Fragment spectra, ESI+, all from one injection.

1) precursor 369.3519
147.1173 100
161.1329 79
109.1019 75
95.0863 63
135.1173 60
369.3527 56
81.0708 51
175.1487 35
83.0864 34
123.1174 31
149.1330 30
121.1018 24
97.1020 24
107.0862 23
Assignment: Main product ions: 161.1329 C12H17+, 147.1173 C11H15+, 109.1019 C8H13+. Composition C27H45+; not identified further. Likely class: Steroids and steroid derivatives. Retention time: 17.1 min.

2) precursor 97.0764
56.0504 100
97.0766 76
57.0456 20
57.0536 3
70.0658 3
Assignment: Main product ions: 57.0456 C2H5N2+, 56.0504 C3H6N+. Composition C5H9N2+; not identified further. Likely class: Azoles. Retention time: 16.5 min.

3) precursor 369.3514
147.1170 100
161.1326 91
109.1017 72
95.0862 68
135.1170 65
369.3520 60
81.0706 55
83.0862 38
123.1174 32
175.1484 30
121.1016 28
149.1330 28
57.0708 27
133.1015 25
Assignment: Main product ions: 161.1326 C12H17+, 147.1170 C11H15+, 135.1170 C10H15+, 109.1017 C8H13+, 95.0862 C7H11+, 81.0706 C6H9+. Composition C27H45+; not identified further. Likely class: Steroids and steroid derivatives. Retention time: 16.6 min.

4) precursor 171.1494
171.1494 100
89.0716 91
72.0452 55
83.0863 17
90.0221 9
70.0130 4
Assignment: Peaks explained: 89.0716 C3H9N2O+, 72.0452 C3H6NO+. Ion C9H19N2O+, likely [M+H]+ of C9H18N2O; structure open. Retention time: 17.2 min.
Ranked candidates for C9H18N2O [M+H]+: 23% 3-Cyclohexyl-1,1-dimethylurea, CN(C)C(=O)NC1CCCCC1; 77% not listed

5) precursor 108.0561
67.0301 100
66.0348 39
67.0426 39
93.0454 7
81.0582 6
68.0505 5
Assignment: Main product ions: 67.0301 C3H3N2+, 66.0348 C4H4N+. Composition C5H6N3+; not identified further. Retention time: 17.2 min.

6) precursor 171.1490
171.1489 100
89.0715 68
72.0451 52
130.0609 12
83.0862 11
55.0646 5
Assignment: Fragment formulas: 89.0715 C3H9N2O+, 83.0862 C6H11+, 72.0451 C3H6NO+. Ion C9H19N2O+, likely [M+H]+ of C9H18N2O; structure open. Retention time: 16.9 min.
Ranked candidates for C9H18N2O [M+H]+: 37% 3-Cyclohexyl-1,1-dimethylurea, CN(C)C(=O)NC1CCCCC1; 3% 3-(cyclohexylamino)propanamide, NC(=O)CCNC1CCCCC1; 60% not listed

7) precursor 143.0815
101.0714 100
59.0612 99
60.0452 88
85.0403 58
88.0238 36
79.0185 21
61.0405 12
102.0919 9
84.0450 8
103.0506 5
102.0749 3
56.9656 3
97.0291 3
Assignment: Peaks explained: 101.0714 C4H9N2O+, 60.0452 C2H6NO+, 59.0612 C2H7N2+. Ion C6H11N2O2+, likely [M+H]+ of C6H10N2O2; structure open. Retention time: 16.9 min.
Ranked candidates for C6H10N2O2 [M+H]+: 10% CC(=O)N=C(C)NC(C)=O (in silico); 90% not listed

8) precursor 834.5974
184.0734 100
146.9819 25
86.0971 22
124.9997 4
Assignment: Fragment formulas: 184.0734 C5H15NO4P+, 124.9997 C2H6O4P+, 86.0971 C5H12N+. [M+H]+ of PC 40:6, C48H84NO8P. Retention time: 16.8 min.

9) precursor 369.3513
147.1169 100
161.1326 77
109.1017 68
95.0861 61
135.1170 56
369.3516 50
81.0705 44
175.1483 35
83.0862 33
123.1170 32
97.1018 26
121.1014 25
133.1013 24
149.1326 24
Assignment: Peaks explained: 161.1326 C12H17+, 147.1169 C11H15+. Composition C27H45+; not identified further. Likely class: Steroids and steroid derivatives. Retention time: 17.3 min.

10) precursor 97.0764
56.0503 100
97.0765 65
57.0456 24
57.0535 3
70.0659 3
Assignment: Main product ions: 57.0456 C2H5N2+, 56.0503 C3H6N+. Composition C5H9N2+; not identified further. Likely class: Azoles. Retention time: 16.7 min.

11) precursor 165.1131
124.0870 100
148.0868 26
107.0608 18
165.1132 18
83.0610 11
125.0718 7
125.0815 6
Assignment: Composition C8H13N4+; not identified further. Retention time: 16.4 min.

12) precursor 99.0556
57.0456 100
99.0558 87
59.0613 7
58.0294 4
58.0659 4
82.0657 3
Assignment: Ion C4H7N2O+, likely [M+H]+ of C4H6N2O; structure open. Retention time: 16.5 min.
Ranked candidates for C4H6N2O [M+H]+: 15% 3,5-dimethyl-1,2,4-oxadiazole, Cc1noc(C)n1; 85% not listed

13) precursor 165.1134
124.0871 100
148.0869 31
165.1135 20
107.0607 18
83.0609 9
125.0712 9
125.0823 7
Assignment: Fragment formulas: 148.0869 C8H10N3+, 124.0871 C6H10N3+. Composition C8H13N4+; not identified further. Retention time: 16.7 min.

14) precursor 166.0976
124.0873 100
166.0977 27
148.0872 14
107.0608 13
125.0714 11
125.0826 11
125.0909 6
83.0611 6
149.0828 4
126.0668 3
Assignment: Main product ions: 148.0872 C8H10N3+, 125.0714 C6H9N2O+, 124.0873 C6H10N3+, 107.0608 C6H7N2+. Ion C8H12N3O+, likely [M+H]+ of C8H11N3O; structure open. Retention time: 16.6 min.
Ranked candidates for C8H11N3O [M+H]+: 9% N-(2,5-dimethylpyrimidin-4-yl)acetamide, CC(=O)Nc1nc(C)ncc1C (in silico); 4% CC(=O)Nc1cnc(C)nc1C (in silico); 4% CC(=O)Nc1nc(C)cnc1C (in silico); 83% not listed

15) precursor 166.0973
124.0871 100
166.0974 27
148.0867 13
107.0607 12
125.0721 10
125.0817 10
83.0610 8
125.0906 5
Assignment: Fragments: 148.0867 C8H10N3+, 124.0871 C6H10N3+. Ion C8H12N3O+, likely [M+H]+ of C8H11N3O; structure open. Retention time: 16.8 min.
Ranked candidates for C8H11N3O [M+H]+: 9% N-(2,5-dimethylpyrimidin-4-yl)acetamide, CC(=O)Nc1nc(C)ncc1C (in silico); 4% CC(=O)Nc1cnc(C)nc1C (in silico); 4% CC(=O)Nc1nc(C)cnc1C (in silico); 83% not listed

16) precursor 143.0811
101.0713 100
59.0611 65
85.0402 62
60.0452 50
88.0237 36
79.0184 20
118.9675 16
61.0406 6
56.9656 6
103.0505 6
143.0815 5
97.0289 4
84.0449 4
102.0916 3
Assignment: Main product ions: 103.0505 C3H7N2O2+, 101.0713 C4H9N2O+, 85.0402 C3H5N2O+, 79.0184 C5H3O+, 60.0452 C2H6NO+, 59.0611 C2H7N2+. Ion C6H11N2O2+, likely [M+H]+ of C6H10N2O2; structure open. Retention time: 16.5 min.
Ranked candidates for C6H10N2O2 [M+H]+: 10% CC(=O)N=C(C)NC(C)=O (in silico); 90% not listed

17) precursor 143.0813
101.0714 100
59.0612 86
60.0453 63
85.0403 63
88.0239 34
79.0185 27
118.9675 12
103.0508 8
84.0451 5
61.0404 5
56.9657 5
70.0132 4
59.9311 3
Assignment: Main product ions: 101.0714 C4H9N2O+, 59.0612 C2H7N2+. Ion C6H11N2O2+, likely [M+H]+ of C6H10N2O2; structure open. Retention time: 16.7 min.
Ranked candidates for C6H10N2O2 [M+H]+: 10% CC(=O)N=C(C)NC(C)=O (in silico); 90% not listed

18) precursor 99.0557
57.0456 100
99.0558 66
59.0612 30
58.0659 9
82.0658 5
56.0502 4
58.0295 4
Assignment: Assigned ions: 57.0456 C2H5N2+, 56.0502 C3H6N+. Ion C4H7N2O+, likely [M+H]+ of C4H6N2O; structure open. Retention time: 16.8 min.
Ranked candidates for C4H6N2O [M+H]+: 15% 3,5-dimethyl-1,2,4-oxadiazole, Cc1noc(C)n1; 85% not listed

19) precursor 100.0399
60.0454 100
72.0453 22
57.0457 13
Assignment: Composition C4H6NO2+; not identified further. Retention time: 17.1 min.

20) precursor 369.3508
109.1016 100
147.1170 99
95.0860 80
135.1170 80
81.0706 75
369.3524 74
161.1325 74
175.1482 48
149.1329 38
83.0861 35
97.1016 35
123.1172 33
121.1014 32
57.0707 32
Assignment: Main product ions: 147.1170 C11H15+, 135.1170 C10H15+, 109.1016 C8H13+, 95.0860 C7H11+. Composition C27H45+; not identified further. Likely class: Steroids and steroid derivatives. Retention time: 16.9 min.

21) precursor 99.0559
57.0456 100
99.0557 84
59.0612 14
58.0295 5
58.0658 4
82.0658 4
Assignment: Main product ions: 58.0295 C2H4NO+, 57.0456 C2H5N2+. Ion C4H7N2O+, likely [M+H]+ of C4H6N2O; structure open. Retention time: 16.7 min.
Ranked candidates for C4H6N2O [M+H]+: 15% 3,5-dimethyl-1,2,4-oxadiazole, Cc1noc(C)n1; 85% not listed

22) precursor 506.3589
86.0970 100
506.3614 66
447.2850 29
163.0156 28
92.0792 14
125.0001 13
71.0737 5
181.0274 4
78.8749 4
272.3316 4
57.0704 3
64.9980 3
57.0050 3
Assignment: Assigned ions: 181.0274 C5H10O5P+, 163.0156 C5H8O4P+, 125.0001 C2H6O4P+, 86.0970 C5H12N+. Composition C26H53NO6P+; not identified further. Likely class: Glycerophospholipids. Retention time: 16.9 min.

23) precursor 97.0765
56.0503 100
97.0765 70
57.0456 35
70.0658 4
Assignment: Composition C5H9N2+; not identified further. Likely class: Azoles. Retention time: 16.9 min.

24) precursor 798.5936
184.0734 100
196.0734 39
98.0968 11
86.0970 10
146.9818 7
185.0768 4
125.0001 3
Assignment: Peaks explained: 196.0734 C6H15NO4P+, 184.0734 C5H15NO4P+, 98.0968 C6H12N+. Tentative composition C45H85NO8P+. Retention time: 17.0 min.

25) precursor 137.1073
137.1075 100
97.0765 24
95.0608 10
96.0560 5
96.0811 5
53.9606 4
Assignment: Fragments: 97.0765 C5H9N2+, 96.0811 C6H10N+, 95.0608 C5H7N2+. Ion C8H13N2+, likely [M+H]+ of C8H12N2; structure open. Retention time: 16.6 min.
Ranked candidates for C8H12N2 [M+H]+: 33% 2-Isopropyl-5-methylpyrazine, Cc1cnc(C(C)C)cn1; 3% 3,5-dimethyl-1-prop-2-enylpyrazole, C=CCn1nc(C)cc1C; 64% not listed

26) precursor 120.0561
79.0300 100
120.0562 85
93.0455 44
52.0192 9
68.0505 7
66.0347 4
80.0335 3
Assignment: Peaks explained: 93.0455 C5H5N2+, 79.0300 C4H3N2+, 66.0347 C4H4N+, 52.0192 C3H2N+. Composition C6H6N3+; not identified further. Retention time: 17.2 min.

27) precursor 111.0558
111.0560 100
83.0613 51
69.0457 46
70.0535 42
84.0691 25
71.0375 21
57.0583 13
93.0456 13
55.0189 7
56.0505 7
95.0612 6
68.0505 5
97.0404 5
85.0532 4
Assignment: Assigned ions: 83.0613 C4H7N2+, 69.0457 C3H5N2+. Composition C5H7N2O+; not identified further. Retention time: 17.2 min.

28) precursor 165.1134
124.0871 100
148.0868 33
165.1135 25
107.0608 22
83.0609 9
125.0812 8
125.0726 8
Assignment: Fragments: 148.0868 C8H10N3+, 124.0871 C6H10N3+. Composition C8H13N4+; not identified further. Retention time: 16.9 min.

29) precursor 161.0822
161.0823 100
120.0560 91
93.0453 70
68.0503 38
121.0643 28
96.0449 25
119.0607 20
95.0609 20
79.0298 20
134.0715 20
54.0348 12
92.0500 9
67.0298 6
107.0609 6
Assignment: Main product ions: 120.0560 C6H6N3+, 119.0607 C7H7N2+, 93.0453 C5H5N2+, 68.0503 C4H6N+. Composition C8H9N4+; not identified further. Retention time: 17.3 min.

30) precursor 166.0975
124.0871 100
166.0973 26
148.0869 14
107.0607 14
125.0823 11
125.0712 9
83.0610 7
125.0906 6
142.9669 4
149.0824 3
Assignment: Assigned ions: 148.0869 C8H10N3+, 124.0871 C6H10N3+. Ion C8H12N3O+, likely [M+H]+ of C8H11N3O; structure open. Retention time: 17.0 min.
Ranked candidates for C8H11N3O [M+H]+: 9% N-(2,5-dimethylpyrimidin-4-yl)acetamide, CC(=O)Nc1nc(C)ncc1C (in silico); 4% CC(=O)Nc1cnc(C)nc1C (in silico); 4% CC(=O)Nc1nc(C)cnc1C (in silico); 83% not listed

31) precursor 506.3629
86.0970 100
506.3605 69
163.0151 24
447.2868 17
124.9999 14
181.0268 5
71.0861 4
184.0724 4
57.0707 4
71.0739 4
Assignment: Fragment formulas: 447.2868 C23H44O6P+, 163.0151 C5H8O4P+, 86.0970 C5H12N+. Composition C26H53NO6P+; not identified further. Likely class: Glycerophospholipids. Retention time: 16.6 min.

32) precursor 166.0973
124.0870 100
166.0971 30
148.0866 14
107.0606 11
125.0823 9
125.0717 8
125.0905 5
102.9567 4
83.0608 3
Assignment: Fragments: 148.0866 C8H10N3+, 125.0717 C6H9N2O+, 124.0870 C6H10N3+, 107.0606 C6H7N2+. Ion C8H12N3O+, likely [M+H]+ of C8H11N3O; structure open. Retention time: 16.4 min.
Ranked candidates for C8H11N3O [M+H]+: 9% N-(2,5-dimethylpyrimidin-4-yl)acetamide, CC(=O)Nc1nc(C)ncc1C (in silico); 4% CC(=O)Nc1cnc(C)nc1C (in silico); 4% CC(=O)Nc1nc(C)cnc1C (in silico); 83% not listed

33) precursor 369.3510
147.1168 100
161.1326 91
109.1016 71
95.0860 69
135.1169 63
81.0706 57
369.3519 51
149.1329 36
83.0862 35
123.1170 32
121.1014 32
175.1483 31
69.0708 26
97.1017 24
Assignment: Main product ions: 161.1326 C12H17+, 147.1168 C11H15+, 135.1169 C10H15+, 109.1016 C8H13+, 95.0860 C7H11+, 81.0706 C6H9+. Composition C27H45+; not identified further. Likely class: Steroids and steroid derivatives. Retention time: 16.8 min.

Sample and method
Species: Equus caballus
Run details: method: dd-MS2 acquisition; material: blood plasma
Study: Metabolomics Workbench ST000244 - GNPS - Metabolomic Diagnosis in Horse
